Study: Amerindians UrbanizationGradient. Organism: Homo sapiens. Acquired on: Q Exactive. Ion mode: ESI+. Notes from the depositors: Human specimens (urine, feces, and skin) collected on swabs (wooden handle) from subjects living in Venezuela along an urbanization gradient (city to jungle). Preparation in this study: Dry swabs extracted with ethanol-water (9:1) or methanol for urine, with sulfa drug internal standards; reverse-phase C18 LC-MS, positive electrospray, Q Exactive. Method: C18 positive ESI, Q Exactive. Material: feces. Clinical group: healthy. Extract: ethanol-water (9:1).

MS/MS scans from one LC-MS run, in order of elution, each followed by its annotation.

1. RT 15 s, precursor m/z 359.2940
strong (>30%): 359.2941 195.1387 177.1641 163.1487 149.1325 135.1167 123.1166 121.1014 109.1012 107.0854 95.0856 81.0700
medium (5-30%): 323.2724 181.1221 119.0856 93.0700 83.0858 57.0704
Neutral formula C24H40O3 ([M+H-H2O]+); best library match Lithocholic acid, SMILES CC(CCC(=O)O)C1CCC2C3CCC4CC(O)CCC4(C)C3CCC12C. Belongs to Lipids and lipid-like molecules / Steroids and steroid derivatives.
Peak formulas, by exact mass: 81.0700 = C6H9+; 83.0858 = C6H11+; 93.0700 = C7H9+; 95.0856 = C7H11+; 107.0854 = C8H11+; 109.1012 = C8H13+; 119.0856 = C9H11+; 123.1166 = C9H15+; 149.1325 = C11H17+; 163.1487 = C12H19+; 177.1641 = C13H21+; 181.1221 = C11H17O2+; 195.1387 = C12H19O2+; 323.2724 = C24H35+ (2 H2O lost); 359.2941 = C24H39O2+ (precursor)

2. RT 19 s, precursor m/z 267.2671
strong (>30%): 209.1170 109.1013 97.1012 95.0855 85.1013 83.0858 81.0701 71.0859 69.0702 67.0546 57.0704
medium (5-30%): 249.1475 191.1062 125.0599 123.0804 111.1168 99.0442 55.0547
The ion is C18H35O+. (p = 1.00).
Peak formulas, by exact mass: 55.0547 = C4H7+; 57.0704 = C4H9+; 67.0546 = C5H7+; 69.0702 = C5H9+; 71.0859 = C5H11+; 81.0701 = C6H9+; 83.0858 = C6H11+; 85.1013 = C6H13+; 95.0855 = C7H11+; 97.1012 = C7H13+; 109.1013 = C8H13+; 111.1168 = C8H15+

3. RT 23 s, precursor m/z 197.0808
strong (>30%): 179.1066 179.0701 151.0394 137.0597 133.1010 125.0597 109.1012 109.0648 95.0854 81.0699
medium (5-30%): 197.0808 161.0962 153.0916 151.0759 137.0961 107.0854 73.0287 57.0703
Likely formula C10H12O4 ([M+H]+, ion C10H13O4+). (p = 0.82).
Chance of each structure for C10H12O4 [M+H]+: 19% beta-Hydroxypropiovanillone, COc1cc(C(=O)CCO)ccc1O; 81% other
Peak formulas, by exact mass: 57.0703 = C4H9+; 73.0287 = C3H5O2+; 81.0699 = C6H9+; 95.0854 = C7H11+; 107.0854 = C8H11+ (C2H2O4 lost); 109.0648 = C7H9O+ (C3H4O3 lost); 109.1012 = C8H13+ (C2O4 lost); 125.0597 = C7H9O2+ (C3H4O2 lost); 137.0597 = C8H9O2+ (C2H4O2 lost); 151.0394 = C8H7O3+ (C2H6O lost); 151.0759 = C9H11O2+ (CH2O2 lost); 153.0916 = C9H13O2+ (CO2 lost); 179.0701 = C10H11O3+ (H2O lost); 197.0808 = C10H13O4+ (precursor)

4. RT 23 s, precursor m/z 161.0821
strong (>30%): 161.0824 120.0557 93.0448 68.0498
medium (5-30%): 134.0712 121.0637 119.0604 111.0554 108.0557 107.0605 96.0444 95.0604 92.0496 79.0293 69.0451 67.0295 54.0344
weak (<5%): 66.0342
The ion is C8H9N4+. (p = 1.00).
Peak formulas, by exact mass: 54.0344 = C3H4N+; 66.0342 = C4H4N+ (C4H5N3 lost); 67.0295 = C3H3N2+ (C5H6N2 lost); 68.0498 = C4H6N+ (C4H3N3 lost); 69.0451 = C3H5N2+ (C5H4N2 lost); 79.0293 = C4H3N2+ (C4H6N2 lost); 92.0496 = C6H6N+ (C2H3N3 lost); 93.0448 = C5H5N2+ (C3H4N2 lost); 95.0604 = C5H7N2+ (C3H2N2 lost); 107.0605 = C6H7N2+ (C2H2N2 lost); 108.0557 = C5H6N3+ (C3H3N lost); 119.0604 = C7H7N2+ (CH2N2 lost); 120.0557 = C6H6N3+ (C2H3N lost); 121.0637 = C6H7N3+•; 134.0712 = C7H8N3+ (HCN lost); 161.0824 = C8H9N4+ (precursor)

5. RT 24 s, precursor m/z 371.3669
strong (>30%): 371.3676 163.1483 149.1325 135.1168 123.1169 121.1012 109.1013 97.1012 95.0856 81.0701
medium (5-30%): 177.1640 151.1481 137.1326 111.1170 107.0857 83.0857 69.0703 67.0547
The ion is C27H47+. Likely class: Steroids and steroid derivatives. (p = 1.00).
Peak formulas, by exact mass: 67.0547 = C5H7+; 69.0703 = C5H9+; 81.0701 = C6H9+; 83.0857 = C6H11+; 95.0856 = C7H11+; 97.1012 = C7H13+; 107.0857 = C8H11+; 109.1013 = C8H13+; 111.1170 = C8H15+; 123.1169 = C9H15+; 137.1326 = C10H17+; 149.1325 = C11H17+; 151.1481 = C11H19+; 163.1483 = C12H19+; 177.1640 = C13H21+; 371.3676 = C27H47+ (precursor)

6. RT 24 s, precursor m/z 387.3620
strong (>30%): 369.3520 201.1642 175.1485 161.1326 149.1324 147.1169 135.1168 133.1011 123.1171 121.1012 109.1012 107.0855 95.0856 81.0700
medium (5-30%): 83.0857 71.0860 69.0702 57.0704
Likely formula C27H46O ([M+H]+, ion C27H47O+). Likely class: Steroids and steroid derivatives. (p = 0.96).
Chance of each structure for C27H46O [M+H]+: 17% Cholestan-3-One, CC(C)CCCC(C)C1CCC2C3CCC4CC(=O)CCC4(C)C3CCC12C; 5% CC(C)CCCC(C)C1CCC2C3CCC4CC(O)CCC45CC35CCC12C; 78% other
Peak formulas, by exact mass: 57.0704 = C4H9+; 69.0702 = C5H9+; 71.0860 = C5H11+; 81.0700 = C6H9+; 83.0857 = C6H11+; 95.0856 = C7H11+; 107.0855 = C8H11+; 109.1012 = C8H13+; 123.1171 = C9H15+; 133.1011 = C10H13+; 147.1169 = C11H15+; 149.1324 = C11H17+; 161.1326 = C12H17+; 175.1485 = C13H19+; 201.1642 = C15H21+; 369.3520 = C27H45+ (H2O lost)

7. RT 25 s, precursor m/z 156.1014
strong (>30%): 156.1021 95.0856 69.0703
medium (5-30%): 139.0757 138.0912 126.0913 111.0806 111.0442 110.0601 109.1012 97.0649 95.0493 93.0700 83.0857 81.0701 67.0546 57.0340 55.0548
The ion is C8H14NO2+. (p = 0.99).
Peak formulas, by exact mass: 55.0548 = C4H7+; 57.0340 = C3H5O+ (C5H9NO lost); 67.0546 = C5H7+ (C3H7NO2 lost); 69.0703 = C5H9+ (C3H5NO2 lost); 81.0701 = C6H9+ (C2H5NO2 lost); 83.0857 = C6H11+ (C2H3NO2 lost); 93.0700 = C7H9+ (CH5NO2 lost); 95.0493 = C6H7O+ (C2H7NO lost); 95.0856 = C7H11+ (CH3NO2 lost); 97.0649 = C6H9O+ (C2H5NO lost); 110.0601 = C6H8NO+ (C2H6O lost); 111.0442 = C6H7O2+ (C2H7N lost); 111.0806 = C7H11O+ (CH3NO lost); 126.0913 = C7H12NO+ (CH2O lost); 138.0912 = C8H12NO+ (H2O lost); 139.0757 = C8H11O2+ (NH3 lost); 156.1021 = C8H14NO2+ (precursor)

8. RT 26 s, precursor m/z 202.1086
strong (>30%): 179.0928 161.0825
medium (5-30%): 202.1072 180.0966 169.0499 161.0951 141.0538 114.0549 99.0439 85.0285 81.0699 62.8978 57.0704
The ion is C10H12N5+. (p = 0.99).
Peak formulas, by exact mass: 57.0704 = C4H9+; 81.0699 = C6H9+; 161.0825 = C8H9N4+ (C2H3N lost); 161.0951 = C9H11N3+•; 202.1072 = C10H12N5+ (precursor)

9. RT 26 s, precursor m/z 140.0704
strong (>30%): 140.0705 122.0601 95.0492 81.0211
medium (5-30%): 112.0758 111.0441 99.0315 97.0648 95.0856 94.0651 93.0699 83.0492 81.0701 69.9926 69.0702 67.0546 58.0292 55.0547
The ion is C7H10NO2+. (p = 0.98).
Peak formulas, by exact mass: 55.0547 = C4H7+ (C3H3NO2 lost); 58.0292 = C2H4NO+ (C5H6O lost); 67.0546 = C5H7+ (C2H3NO2 lost); 69.0702 = C5H9+ (C2HNO2 lost); 69.9926 = C2NO2+ (C5H10 lost); 81.0211 = C4H3NO+•; 81.0701 = C6H9+ (CHNO2 lost); 83.0492 = C5H7O+ (C2H3NO lost); 94.0651 = C6H8N+ (CH2O2 lost); 95.0492 = C6H7O+ (CH3NO lost); 97.0648 = C6H9O+ (HNCO lost); 111.0441 = C6H7O2+ (CH3N lost); 112.0758 = C6H10NO+ (CO lost); 122.0601 = C7H8NO+ (H2O lost); 140.0705 = C7H10NO2+ (precursor)

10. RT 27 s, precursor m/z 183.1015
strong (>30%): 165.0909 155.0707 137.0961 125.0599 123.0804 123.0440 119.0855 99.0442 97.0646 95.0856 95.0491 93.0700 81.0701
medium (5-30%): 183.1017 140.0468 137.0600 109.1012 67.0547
The ion is C10H15O3+. (p = 1.00).
Peak formulas, by exact mass: 67.0547 = C5H7+; 81.0701 = C6H9+; 93.0700 = C7H9+ (C3H6O3 lost); 95.0491 = C6H7O+ (C4H8O2 lost); 95.0856 = C7H11+ (C3H4O3 lost); 97.0646 = C6H9O+ (C4H6O2 lost); 99.0442 = C5H7O2+ (C5H8O lost); 109.1012 = C8H13+ (C2H2O3 lost); 119.0855 = C9H11+ (CH2O2 + H2O lost); 123.0440 = C7H7O2+ (C3H8O lost); 123.0804 = C8H11O+ (C2H4O2 lost); 125.0599 = C7H9O2+ (C3H6O lost); 137.0600 = C8H9O2+ (C2H6O lost); 137.0961 = C9H13O+ (CH2O2 lost); 140.0468 = C7H8O3+•; 155.0707 = C8H11O3+ (C2H4 lost); 165.0909 = C10H13O2+ (H2O lost); 183.1017 = C10H15O3+ (precursor)

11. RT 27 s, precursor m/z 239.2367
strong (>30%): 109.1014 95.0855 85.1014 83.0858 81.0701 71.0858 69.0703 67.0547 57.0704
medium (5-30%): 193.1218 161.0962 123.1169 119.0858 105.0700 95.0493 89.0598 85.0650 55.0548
The ion is C16H31O+. Likely class: Fatty Acyls. (p = 1.00).
Peak formulas, by exact mass: 55.0548 = C4H7+; 57.0704 = C4H9+; 67.0547 = C5H7+; 69.0703 = C5H9+; 71.0858 = C5H11+; 81.0701 = C6H9+; 83.0858 = C6H11+; 85.0650 = C5H9O+; 85.1014 = C6H13+; 95.0855 = C7H11+; 109.1014 = C8H13+; 123.1169 = C9H15+

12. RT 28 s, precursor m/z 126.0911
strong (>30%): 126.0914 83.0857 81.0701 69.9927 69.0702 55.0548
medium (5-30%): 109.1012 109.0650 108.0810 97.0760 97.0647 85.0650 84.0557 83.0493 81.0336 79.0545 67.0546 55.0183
The ion is C7H12NO+. (p = 1.00).
Peak formulas, by exact mass: 55.0183 = C3H3O+ (C4H9N lost); 55.0548 = C4H7+ (C3H5NO lost); 67.0546 = C5H7+ (C2H5NO lost); 69.0702 = C5H9+ (C2H3NO lost); 79.0545 = C6H7+ (CH5NO lost); 81.0336 = C5H5O+ (C2H7N lost); 81.0701 = C6H9+ (CH3NO lost); 83.0493 = C5H7O+ (C2H5N lost); 83.0857 = C6H11+ (HNCO lost); 85.0650 = C5H9O+ (C2H3N lost); 97.0647 = C6H9O+ (CH3N lost); 108.0810 = C7H10N+ (H2O lost); 109.0650 = C7H9O+ (NH3 lost); 126.0914 = C7H12NO+ (precursor)

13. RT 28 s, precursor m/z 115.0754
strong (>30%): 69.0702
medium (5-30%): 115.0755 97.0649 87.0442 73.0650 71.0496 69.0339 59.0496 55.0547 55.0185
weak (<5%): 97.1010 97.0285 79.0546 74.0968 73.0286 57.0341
Level 3: related to the [M+H]+ ion of Mevalolactone, CC1(O)CCOC(=O)C1, with -O (-15.9949 Da). That gives C6H10O2 ([M+H]+). Likely change: one oxygen fewer (a deoxy form). The formula is firmer than the structure.
Peak formulas, by exact mass: 55.0547 = C4H7+ (C2H4O2 lost); 59.0496 = C3H7O+ (C3H4O lost); 69.0339 = C4H5O+ (C2H6O lost); 69.0702 = C5H9+ (CH2O2 lost); 71.0496 = C4H7O+ (C2H4O lost); 73.0650 = C4H9O+ (C2H2O lost); 79.0546 = C6H7+ (2 H2O lost); 87.0442 = C4H7O2+ (C2H4 lost); 97.0649 = C6H9O+ (H2O lost); 115.0755 = C6H11O2+ (precursor)

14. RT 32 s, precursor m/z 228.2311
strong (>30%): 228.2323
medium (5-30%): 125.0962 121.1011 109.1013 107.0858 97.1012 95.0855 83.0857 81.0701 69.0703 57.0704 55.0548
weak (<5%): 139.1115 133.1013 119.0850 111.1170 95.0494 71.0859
The ion is C14H30NO+. (p = 0.95).
Peak formulas, by exact mass: 55.0548 = C4H7+; 57.0704 = C4H9+; 69.0703 = C5H9+; 71.0859 = C5H11+; 81.0701 = C6H9+; 83.0857 = C6H11+; 95.0855 = C7H11+; 97.1012 = C7H13+; 107.0858 = C8H11+; 109.1013 = C8H13+; 111.1170 = C8H15+; 125.0962 = C8H13O+; 228.2323 = C14H30NO+ (precursor)

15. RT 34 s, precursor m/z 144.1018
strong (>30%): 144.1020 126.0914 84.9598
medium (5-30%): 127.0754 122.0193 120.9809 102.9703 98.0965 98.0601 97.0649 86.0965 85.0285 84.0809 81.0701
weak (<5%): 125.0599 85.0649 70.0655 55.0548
The ion is C7H14NO2+. (p = 0.99).
Peak formulas, by exact mass: 55.0548 = C4H7+ (C3H7NO2 lost); 81.0701 = C6H9+ (CH5NO2 lost); 85.0285 = C4H5O2+ (C3H9N lost); 85.0649 = C5H9O+ (C2H5NO lost); 97.0649 = C6H9O+ (CH5NO lost); 127.0754 = C7H11O2+ (NH3 lost); 144.1020 = C7H14NO2+ (precursor)

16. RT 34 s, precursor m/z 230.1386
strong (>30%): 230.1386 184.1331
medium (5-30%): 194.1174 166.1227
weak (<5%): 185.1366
Likely formula C11H19NO4 ([M+H]+, ion C11H20NO4+). Likely class: Carboxylic acids and derivatives. (p = 0.98).
Chance of each structure for C11H19NO4 [M+H]+: 24% 1-(5-carboxypentyl)pyrrolidine-2-carboxylic acid, O=C(O)CCCCCN1CCCC1C(=O)O; 13% CC(C)CC(C(=O)O)N1CCCC1C(=O)O; 5% O=C(O)CCCC(NC1CCCC1)C(=O)O; 3% C=CCCCNC(CCCC(=O)O)C(=O)O (in silico); 55% other
Peak formulas, by exact mass: 166.1227 = C10H16NO+ (CH2O2 + H2O lost); 184.1331 = C10H18NO2+ (CH2O2 lost); 194.1174 = C11H16NO2+ (2 H2O lost); 230.1386 = C11H20NO4+ (precursor)

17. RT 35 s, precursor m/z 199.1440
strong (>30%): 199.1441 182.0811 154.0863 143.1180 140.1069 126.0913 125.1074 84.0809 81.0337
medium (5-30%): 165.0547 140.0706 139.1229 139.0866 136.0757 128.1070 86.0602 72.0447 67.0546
Likely formula C10H18N2O2 ([M+H]+, ion C10H19N2O2+). (p = 0.93).
Chance of each structure for C10H18N2O2 [M+H]+: 6% N-(1-propanoylpiperidin-3-yl)acetamide, CCC(=O)N1CCCC(NC(C)=O)C1; 5% N-(1-acetylpiperidin-3-yl)propanamide, CCC(=O)NC1CCCN(C(C)=O)C1; 89% other
Peak formulas, by exact mass: 67.0546 = C5H7+; 72.0447 = C3H6NO+; 81.0337 = C5H5O+; 84.0809 = C5H10N+; 86.0602 = C4H8NO+; 125.1074 = C7H13N2+ (C3H6O2 lost); 126.0913 = C7H12NO+ (C3H7NO lost); 128.1070 = C7H14NO+ (C3H5NO lost); 136.0757 = C8H10NO+ (C2H9NO lost); 139.0866 = C7H11N2O+ (C3H8O lost); 139.1229 = C8H15N2+ (C2H4O2 lost); 140.0706 = C7H10NO2+ (C3H9N lost); 140.1069 = C8H14NO+ (C2H5NO lost); 143.1180 = C7H15N2O+ (C3H4O lost); 154.0863 = C8H12NO2+ (C2H7N lost); 199.1441 = C10H19N2O2+ (precursor)

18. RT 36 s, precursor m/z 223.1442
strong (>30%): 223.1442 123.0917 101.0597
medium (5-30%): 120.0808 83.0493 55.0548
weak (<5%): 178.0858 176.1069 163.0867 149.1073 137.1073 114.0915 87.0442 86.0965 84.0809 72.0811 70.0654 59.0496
Ion formula probably C12H19N2O2+. (p = 0.70).
Peak formulas, by exact mass: 55.0548 = C4H7+; 59.0496 = C3H7O+; 72.0811 = C4H10N+; 83.0493 = C5H7O+; 84.0809 = C5H10N+; 86.0965 = C5H12N+; 87.0442 = C4H7O2+; 101.0597 = C5H9O2+; 114.0915 = C6H12NO+; 120.0808 = C8H10N+; 123.0917 = C7H11N2+; 137.1073 = C8H13N2+ (C4H6O2 lost); 149.1073 = C9H13N2+ (C3H6O2 lost); 163.0867 = C9H11N2O+ (C3H8O lost); 178.0858 = C10H12NO2+ (C2H7N lost); 223.1442 = C12H19N2O2+ (precursor)

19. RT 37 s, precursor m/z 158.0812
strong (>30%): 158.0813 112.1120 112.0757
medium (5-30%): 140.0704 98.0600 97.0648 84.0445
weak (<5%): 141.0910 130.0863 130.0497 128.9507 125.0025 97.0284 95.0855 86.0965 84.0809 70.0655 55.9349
The ion is C7H12NO3+. Likely class: Carboxylic acids and derivatives. (p = 1.00).
Chance of each structure: 10% 2-(ethylamino)pentanedioic acid, CCNC(CCC(=O)O)C(=O)O as [M+H-H2O]+; 6% 1-ethyl-5-oxopyrrolidine-2-carboxylic acid, CCN1C(=O)CCC1C(=O)O as [M+H]+; 84% other
Peak formulas, by exact mass: 70.0655 = C4H8N+ (C3H4O3 lost); 84.0445 = C4H6NO+ (C3H6O2 lost); 97.0648 = C6H9O+ (CH3NO2 lost); 98.0600 = C5H8NO+ (C2H4O2 lost); 112.0757 = C6H10NO+ (CH2O2 lost); 130.0863 = C6H12NO2+ (CO lost); 140.0704 = C7H10NO2+ (H2O lost); 158.0813 = C7H12NO3+ (precursor)

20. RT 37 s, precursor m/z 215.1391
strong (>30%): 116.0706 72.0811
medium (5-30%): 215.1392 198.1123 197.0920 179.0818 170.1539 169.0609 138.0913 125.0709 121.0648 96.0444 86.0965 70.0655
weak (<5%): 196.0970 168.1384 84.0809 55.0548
[M+H]+ of C10H18N2O3. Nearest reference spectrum Valylproline, CC(C)C(N)C(=O)N1CCCC1C(=O)O; the fit is partial, so an isomer is as likely. Compound class: Carboxylic acids and derivatives.
Peak formulas, by exact mass: 55.0548 = C4H7+; 70.0655 = C4H8N+; 72.0811 = C4H10N+; 84.0809 = C5H10N+; 86.0965 = C5H12N+; 116.0706 = C5H10NO2+ (C5H9NO lost); 125.0709 = C6H9N2O+ (C4H10O2 lost); 215.1392 = C10H19N2O3+ (precursor)

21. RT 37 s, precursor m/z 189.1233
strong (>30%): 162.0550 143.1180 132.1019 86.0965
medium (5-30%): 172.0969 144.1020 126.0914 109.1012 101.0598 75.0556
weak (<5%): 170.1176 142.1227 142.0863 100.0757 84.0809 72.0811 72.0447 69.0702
Likely formula C8H16N2O3 ([M+H]+, ion C8H17N2O3+). Likely class: Carboxylic acids and derivatives. (p = 0.96).
Chance of each structure for C8H16N2O3 [M+H]+: 30% Gly-Leu, CC(C)CC(NC(=O)CN)C(=O)O; 5% Gly-Ile, CCC(C)C(NC(=O)CN)C(=O)O; 65% other
Peak formulas, by exact mass: 75.0556 = C2H7N2O+; 86.0965 = C5H12N+; 101.0598 = C5H9O2+ (C3H8N2O lost); 126.0914 = C7H12NO+ (CH5NO2 lost); 132.1019 = C6H14NO2+ (C2H3NO lost); 143.1180 = C7H15N2O+ (CH2O2 lost); 144.1020 = C7H14NO2+ (CH3NO lost); 172.0969 = C8H14NO3+ (NH3 lost)

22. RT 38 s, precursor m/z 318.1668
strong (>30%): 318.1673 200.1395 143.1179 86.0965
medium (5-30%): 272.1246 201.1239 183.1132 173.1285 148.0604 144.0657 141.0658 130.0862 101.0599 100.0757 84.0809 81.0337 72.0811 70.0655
Likely formula C13H23N3O6 ([M+H]+, ion C13H24N3O6+). (p = 0.95).
Peak formulas, by exact mass: 70.0655 = C4H8N+; 72.0811 = C4H10N+; 81.0337 = C5H5O+; 84.0809 = C5H10N+; 86.0965 = C5H12N+; 100.0757 = C5H10NO+; 101.0599 = C5H9O2+; 130.0862 = C6H12NO2+; 141.0658 = C6H9N2O2+; 143.1179 = C7H15N2O+; 144.0657 = C6H10NO3+; 148.0604 = C5H10NO4+; 173.1285 = C8H17N2O2+; 183.1132 = C9H15N2O2+; 200.1395 = C9H18N3O2+; 201.1239 = C9H17N2O3+; 272.1246 = C11H18N3O5+ (C2H6O lost); 318.1673 = C13H24N3O6+ (precursor)

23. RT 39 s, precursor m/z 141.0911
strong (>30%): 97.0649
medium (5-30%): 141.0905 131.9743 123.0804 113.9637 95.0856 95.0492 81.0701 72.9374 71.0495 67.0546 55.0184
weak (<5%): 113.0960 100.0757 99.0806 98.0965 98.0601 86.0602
The ion is C8H13O2+. (p = 1.00).
Chance of each structure for C8H12O2 [M+H]+: 23% ethenyl hex-2-enoate, C=COC(=O)C=CCCC; 7% 6-ethenoxyhex-1-en-3-one, C=COCCCC(=O)C=C; 5% CCCC=CC(=O)CC=O (in silico); 4% 5-oxooct-6-enal, CC=CC(=O)CCCC=O; 4% ethenyl 4-methylpent-2-enoate, C=COC(=O)C=CC(C)C; 57% other
Peak formulas, by exact mass: 55.0184 = C3H3O+ (C5H10O lost); 67.0546 = C5H7+ (C3H6O2 lost); 71.0495 = C4H7O+ (C4H6O lost); 81.0701 = C6H9+ (C2H4O2 lost); 95.0492 = C6H7O+ (C2H6O lost); 95.0856 = C7H11+ (CH2O2 lost); 97.0649 = C6H9O+ (C2H4O lost); 113.0960 = C7H13O+ (CO lost); 123.0804 = C8H11O+ (H2O lost); 141.0905 = C8H13O2+ (precursor)

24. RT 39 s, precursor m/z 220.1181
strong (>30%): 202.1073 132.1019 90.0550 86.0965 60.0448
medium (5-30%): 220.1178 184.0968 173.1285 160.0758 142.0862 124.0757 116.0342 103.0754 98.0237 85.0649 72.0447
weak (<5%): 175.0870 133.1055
C9H17NO5, [M+H]+: pantothenic acid or an isomer (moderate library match). CC(C)(CO)C(O)C(=O)NCCC(=O)O. (Organooxygen compounds).
Peak formulas, by exact mass: 72.0447 = C3H6NO+; 85.0649 = C5H9O+; 86.0965 = C5H12N+; 90.0550 = C3H8NO2+; 98.0237 = C4H4NO2+; 103.0754 = C5H11O2+; 116.0342 = C4H6NO3+; 124.0757 = C7H10NO+ (C2H8O4 lost); 142.0862 = C7H12NO2+ (C2H6O3 lost); 184.0968 = C9H14NO3+ (2 H2O lost); 202.1073 = C9H16NO4+ (H2O lost); 220.1178 = C9H18NO5+ (precursor)

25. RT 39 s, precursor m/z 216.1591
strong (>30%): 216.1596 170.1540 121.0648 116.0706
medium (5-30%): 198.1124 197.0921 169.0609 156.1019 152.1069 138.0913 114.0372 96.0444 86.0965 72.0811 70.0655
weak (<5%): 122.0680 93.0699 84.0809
Likely formula C11H21NO3 ([M+H]+, ion C11H22NO3+). Likely class: Carboxylic acids and derivatives. (p = 0.92).
Chance of each structure for C11H21NO3 [M+H]+: 9% CCC(C)C(NC(C)CC(C)=O)C(=O)O; 3% CC(=O)CC(C)NC(CC(C)C)C(=O)O; 88% other
Peak formulas, by exact mass: 70.0655 = C4H8N+; 72.0811 = C4H10N+; 84.0809 = C5H10N+; 86.0965 = C5H12N+; 96.0444 = C5H6NO+; 116.0706 = C5H10NO2+; 121.0648 = C8H9O+ (C3H13NO2 lost); 138.0913 = C8H12NO+ (C3H10O2 lost); 152.1069 = C9H14NO+ (C2H8O2 lost); 156.1019 = C8H14NO2+ (C3H8O lost); 170.1540 = C10H20NO+ (CH2O2 lost); 216.1596 = C11H22NO3+ (precursor)

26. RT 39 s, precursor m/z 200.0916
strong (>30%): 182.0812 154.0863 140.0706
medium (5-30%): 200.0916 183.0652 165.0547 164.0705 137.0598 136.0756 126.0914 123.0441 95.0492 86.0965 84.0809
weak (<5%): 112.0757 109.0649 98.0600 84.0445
Ion formula probably C9H14NO4+. (p = 0.89).
Peak formulas, by exact mass: 84.0445 = C4H6NO+; 84.0809 = C5H10N+; 86.0965 = C5H12N+; 95.0492 = C6H7O+; 98.0600 = C5H8NO+; 109.0649 = C7H9O+ (C2H5NO3 lost); 112.0757 = C6H10NO+ (C3H4O3 lost); 123.0441 = C7H7O2+ (C2H7NO2 lost); 126.0914 = C7H12NO+ (C2H2O3 lost); 136.0756 = C8H10NO+ (CH2O2 + H2O lost); 137.0598 = C8H9O2+ (CH5NO2 lost); 140.0706 = C7H10NO2+ (C2H4O2 lost); 154.0863 = C8H12NO2+ (CH2O2 lost); 164.0705 = C9H10NO2+ (2 H2O lost); 165.0547 = C9H9O3+ (H2O + NH3 lost); 182.0812 = C9H12NO3+ (H2O lost); 183.0652 = C9H11O4+ (NH3 lost); 200.0916 = C9H14NO4+ (precursor)

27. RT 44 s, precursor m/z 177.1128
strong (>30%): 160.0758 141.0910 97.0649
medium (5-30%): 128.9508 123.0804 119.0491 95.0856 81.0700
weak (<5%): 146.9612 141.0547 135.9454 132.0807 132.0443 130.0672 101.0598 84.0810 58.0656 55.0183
Likely formula C8H16O4 ([M+H]+, ion C8H17O4+). (p = 0.93).
Chance of each structure for C8H16O4 [M+H]+: 18% CC(O)C1(O)CCC(O)OC1C (in silico); 4% 2,3-Dihydropyrenophorolic acid, CC(O)CCC(O)CCC(=O)O; 78% other
Peak formulas, by exact mass: 81.0700 = C6H9+ (C2H8O4 lost); 95.0856 = C7H11+ (CH6O4 lost); 97.0649 = C6H9O+ (C2H8O3 lost); 123.0804 = C8H11O+ (3 H2O lost); 141.0910 = C8H13O2+ (2 H2O lost)

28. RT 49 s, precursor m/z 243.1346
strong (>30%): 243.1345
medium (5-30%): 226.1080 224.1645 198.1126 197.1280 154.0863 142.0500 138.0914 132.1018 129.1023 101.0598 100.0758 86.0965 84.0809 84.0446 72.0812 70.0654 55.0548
Ion formula probably C11H19N2O4+. (p = 0.80).
Peak formulas, by exact mass: 55.0548 = C4H7+; 70.0654 = C4H8N+; 72.0812 = C4H10N+; 84.0446 = C4H6NO+; 84.0809 = C5H10N+; 86.0965 = C5H12N+; 100.0758 = C5H10NO+; 101.0598 = C5H9O2+; 129.1023 = C6H13N2O+; 132.1018 = C6H14NO2+; 138.0914 = C8H12NO+; 142.0500 = C6H8NO3+; 154.0863 = C8H12NO2+ (C3H7NO2 lost); 197.1280 = C10H17N2O2+ (CH2O2 lost); 198.1126 = C10H16NO3+ (CH3NO lost); 226.1080 = C11H16NO4+ (NH3 lost); 243.1345 = C11H19N2O4+ (precursor)

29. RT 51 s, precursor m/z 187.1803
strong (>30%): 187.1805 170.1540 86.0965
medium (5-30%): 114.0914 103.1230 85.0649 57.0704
Likely formula C10H22N2O ([M+H]+, ion C10H23N2O+). (p = 0.99).
Chance of each structure for C10H22N2O [M+H]+: 6% C5:0 Cadaverine, CCCCC(=O)NCCCCCN (in silico); 5% N-(5-aminopentyl)-3-methylbutanamide, CC(C)CC(=O)NCCCCCN (in silico); 89% other
Peak formulas, by exact mass: 57.0704 = C4H9+; 85.0649 = C5H9O+; 86.0965 = C5H12N+; 103.1230 = C5H15N2+ (C5H8O lost); 114.0914 = C6H12NO+ (C4H11N lost); 170.1540 = C10H20NO+ (NH3 lost); 187.1805 = C10H23N2O+ (precursor)
